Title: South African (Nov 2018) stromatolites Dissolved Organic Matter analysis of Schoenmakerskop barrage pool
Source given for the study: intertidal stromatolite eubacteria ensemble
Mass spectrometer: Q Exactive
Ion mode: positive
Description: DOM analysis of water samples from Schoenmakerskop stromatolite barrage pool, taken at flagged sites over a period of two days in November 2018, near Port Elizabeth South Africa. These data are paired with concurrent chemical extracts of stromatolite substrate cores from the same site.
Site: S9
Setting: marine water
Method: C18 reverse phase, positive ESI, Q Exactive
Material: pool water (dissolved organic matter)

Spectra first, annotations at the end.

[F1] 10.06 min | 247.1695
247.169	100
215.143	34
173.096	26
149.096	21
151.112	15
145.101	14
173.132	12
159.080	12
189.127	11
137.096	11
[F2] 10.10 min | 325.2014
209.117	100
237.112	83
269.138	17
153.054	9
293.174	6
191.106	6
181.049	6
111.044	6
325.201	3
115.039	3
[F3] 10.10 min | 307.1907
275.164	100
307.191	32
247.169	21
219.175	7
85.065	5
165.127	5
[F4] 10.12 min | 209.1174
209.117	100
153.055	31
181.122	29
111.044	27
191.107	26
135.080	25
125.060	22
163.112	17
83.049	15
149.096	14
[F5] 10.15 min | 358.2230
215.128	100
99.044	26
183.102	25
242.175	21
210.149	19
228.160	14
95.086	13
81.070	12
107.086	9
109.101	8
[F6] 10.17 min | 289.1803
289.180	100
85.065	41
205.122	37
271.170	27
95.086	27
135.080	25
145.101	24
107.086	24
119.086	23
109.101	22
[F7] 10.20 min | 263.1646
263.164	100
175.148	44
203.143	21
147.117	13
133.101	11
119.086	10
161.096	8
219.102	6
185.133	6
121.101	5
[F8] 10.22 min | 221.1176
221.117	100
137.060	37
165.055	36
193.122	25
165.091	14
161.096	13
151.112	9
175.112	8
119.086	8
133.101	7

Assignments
F1 (247.1695): Ion formula C16H23O2+; adduct and structure open.
Fragment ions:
  m/z 137.096 C9H13O+
  m/z 145.101 C11H13+
  m/z 149.096 C10H13O+ loss of C6H10O
  m/z 151.112 C10H15O+ loss of C6H8O
  m/z 159.080 C11H11O+ loss of C5H12O
  m/z 173.096 C12H13O+ loss of C4H10O
  m/z 173.132 C13H17+ loss of C3H6O2
  m/z 189.127 C13H17O+ loss of C3H6O
  m/z 215.143 C15H19O+ loss of CH4O
  m/z 247.169 C16H23O2+ precursor
F2 (325.2014): Tentative composition C18H29O5+. (p = 0.84).
Fragment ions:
  m/z 111.044 C6H7O2+
  m/z 153.054 C8H9O3+
  m/z 181.049 C9H9O4+
  m/z 191.106 C12H15O2+
  m/z 209.117 C12H17O3+
  m/z 237.112 C13H17O4+ loss of C5H12O
  m/z 269.138 C14H21O5+ loss of C4H8
  m/z 293.174 C17H25O4+ loss of CH4O
  m/z 325.201 C18H29O5+ precursor
F3 (307.1907): Ion formula C18H27O4+; adduct and structure open.
Fragment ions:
  m/z 85.065 C5H9O+
  m/z 165.127 C11H17O+
  m/z 219.175 C15H23O+ loss of C3H4O3
  m/z 247.169 C16H23O2+ loss of C2H4O2
  m/z 275.164 C17H23O3+ loss of CH4O
  m/z 307.191 C18H27O4+ precursor
F4 (209.1174): Ion formula C12H17O3+; adduct and structure open. (p = 1.00).
Fragment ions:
  m/z 83.049 C5H7O+
  m/z 111.044 C6H7O2+ loss of C6H10O
  m/z 125.060 C7H9O2+ loss of C5H8O
  m/z 135.080 C9H11O+ loss of C3H6O2
  m/z 149.096 C10H13O+ loss of C2H4O2
  m/z 153.055 C8H9O3+ loss of C4H8
  m/z 163.112 C11H15O+ loss of CH2O2
  m/z 181.122 C11H17O2+ loss of CO
  m/z 191.107 C12H15O2+ loss of H2O
  m/z 209.117 C12H17O3+ precursor
F5 (358.2230): Ion formula C18H32NO6+; adduct and structure open. (p = 0.91).
Fragment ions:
  m/z 81.070 C6H9+
  m/z 95.086 C7H11+
  m/z 99.044 C5H7O2+
  m/z 107.086 C8H11+
  m/z 109.101 C8H13+
  m/z 183.102 C10H15O3+
  m/z 210.149 C12H20NO2+
  m/z 215.128 C11H19O4+
  m/z 228.160 C12H22NO3+
  m/z 242.175 C13H24NO3+
F6 (289.1803): Ion formula C18H25O3+; adduct and structure open. (p = 1.00).
Fragment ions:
  m/z 85.065 C5H9O+
  m/z 95.086 C7H11+
  m/z 107.086 C8H11+
  m/z 109.101 C8H13+
  m/z 119.086 C9H11+
  m/z 135.080 C9H11O+
  m/z 145.101 C11H13+
  m/z 205.122 C13H17O2+ loss of C5H8O
  m/z 271.170 C18H23O2+ loss of H2O
  m/z 289.180 C18H25O3+ precursor
F7 (263.1646): Ion formula C16H23O3+; adduct and structure open.
Fragment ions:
  m/z 119.086 C9H11+
  m/z 121.101 C9H13+
  m/z 133.101 C10H13+
  m/z 147.117 C11H15+
  m/z 161.096 C11H13O+
  m/z 175.148 C13H19+ loss of C3H4O3
  m/z 185.133 C14H17+ loss of C2H6O3
  m/z 203.143 C14H19O+ loss of C2H4O2
  m/z 219.102 C13H15O3+ loss of C3H8
  m/z 263.164 C16H23O3+ precursor
F8 (221.1176): Ion formula C13H17O3+; adduct and structure open. (p = 1.00).
Fragment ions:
  m/z 119.086 C9H11+
  m/z 133.101 C10H13+ loss of C3H4O3
  m/z 137.060 C8H9O2+ loss of C5H8O
  m/z 151.112 C10H15O+ loss of C3H2O2
  m/z 161.096 C11H13O+ loss of C2H4O2
  m/z 165.055 C9H9O3+ loss of C4H8
  m/z 165.091 C10H13O2+ loss of C3H4O
  m/z 175.112 C12H15O+ loss of CH2O2
  m/z 193.122 C12H17O2+ loss of CO
  m/z 221.117 C13H17O3+ precursor
